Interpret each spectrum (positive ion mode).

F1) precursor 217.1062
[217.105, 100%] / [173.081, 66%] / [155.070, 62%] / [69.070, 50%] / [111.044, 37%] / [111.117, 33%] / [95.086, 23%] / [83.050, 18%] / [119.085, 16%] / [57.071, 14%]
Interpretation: The ion is C10H17O5+. Confidence 0.93. RT 495 s.
Peaks:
217.105 C10H17O5+ (precursor)
173.081 C8H13O4+ loss of C2H4O
155.070 C8H11O3+ loss of C2H6O2
119.085 C9H11+ loss of CH6O5
111.117 C8H15+ loss of C2H2O5
111.044 C6H7O2+ loss of C4H10O3
95.086 C7H11+ loss of C3H6O5
83.050 C5H7O+ loss of C5H10O4
69.070 C5H9+ loss of C5H8O5
57.071 C4H9+ loss of C6H8O5

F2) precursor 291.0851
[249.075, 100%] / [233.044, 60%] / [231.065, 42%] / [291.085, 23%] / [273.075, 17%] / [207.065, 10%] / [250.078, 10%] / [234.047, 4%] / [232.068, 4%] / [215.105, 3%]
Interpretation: [M+H]+ of Fonsecin (C15H14O6); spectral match. COc1cc(O)cc2cc3c(c(O)c12)C(=O)CC(C)(O)O3. RT 495 s.
Peaks:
291.085 C15H15O6+ (precursor)
273.075 C15H13O5+ loss of H2O
249.075 C13H13O5+ loss of C2H2O
233.044 C12H9O5+ loss of C3H6O
231.065 C13H11O4+ loss of C2H4O2
207.065 C11H11O4+ loss of C4H4O2

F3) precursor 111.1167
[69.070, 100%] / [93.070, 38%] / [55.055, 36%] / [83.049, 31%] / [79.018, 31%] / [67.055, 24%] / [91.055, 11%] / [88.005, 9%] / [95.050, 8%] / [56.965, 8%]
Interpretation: The ion is C8H15+. Confidence 1.00. RT 496 s.
Peaks:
69.070 C5H9+ loss of C3H6
67.055 C5H7+ loss of C3H8
55.055 C4H7+ loss of C4H8

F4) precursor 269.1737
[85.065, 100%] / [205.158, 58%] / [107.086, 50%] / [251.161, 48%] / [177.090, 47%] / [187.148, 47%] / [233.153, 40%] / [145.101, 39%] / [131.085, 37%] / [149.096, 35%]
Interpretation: Level 3: related to the [M+H]+ ion of britannilactone, C=C1C(=O)OC2CC(C)=C(C(C)CCCO)C(O)C12, with +H2 (+2.0157 Da). Likely C15H24O4, observed as [M+H]+. The formula is firmer than the structure. RT 499 s.
Peaks:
233.153 C15H21O2+ loss of 2 H2O
205.158 C14H21O+ loss of CH2O2 + H2O
187.148 C14H19+ loss of CH6O4
149.096 C10H13O+ loss of C5H12O3
145.101 C11H13+ loss of C4H12O4
131.085 C10H11+ loss of C5H14O4
107.086 C8H11+ loss of C7H14O4
85.065 C5H9O+ loss of C10H16O3

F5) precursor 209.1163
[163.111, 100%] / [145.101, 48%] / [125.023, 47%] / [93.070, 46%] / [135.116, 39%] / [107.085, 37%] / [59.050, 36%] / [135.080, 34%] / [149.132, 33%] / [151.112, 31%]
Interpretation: The ion is C12H17O3+. Confidence 1.00. RT 499 s.
Peaks:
163.111 C11H15O+ loss of CH2O2
151.112 C10H15O+ loss of C2H2O2
145.101 C11H13+ loss of CH2O2 + H2O
135.116 C10H15+ loss of C2H2O3
135.080 C9H11O+ loss of C3H6O2
125.023 C6H5O3+ loss of C6H12
107.085 C8H11+ loss of C4H6O3
93.070 C7H9+ loss of C5H8O3
59.050 C3H7O+ loss of C9H10O2

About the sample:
Listed for the study as a whole: Bacteria, Fungi
MS platform: Q Exactive Plus
Preparation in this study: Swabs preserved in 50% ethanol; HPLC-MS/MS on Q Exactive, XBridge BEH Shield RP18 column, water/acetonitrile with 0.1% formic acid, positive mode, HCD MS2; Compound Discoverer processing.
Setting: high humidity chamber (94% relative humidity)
Material: building material coupon swab
Title: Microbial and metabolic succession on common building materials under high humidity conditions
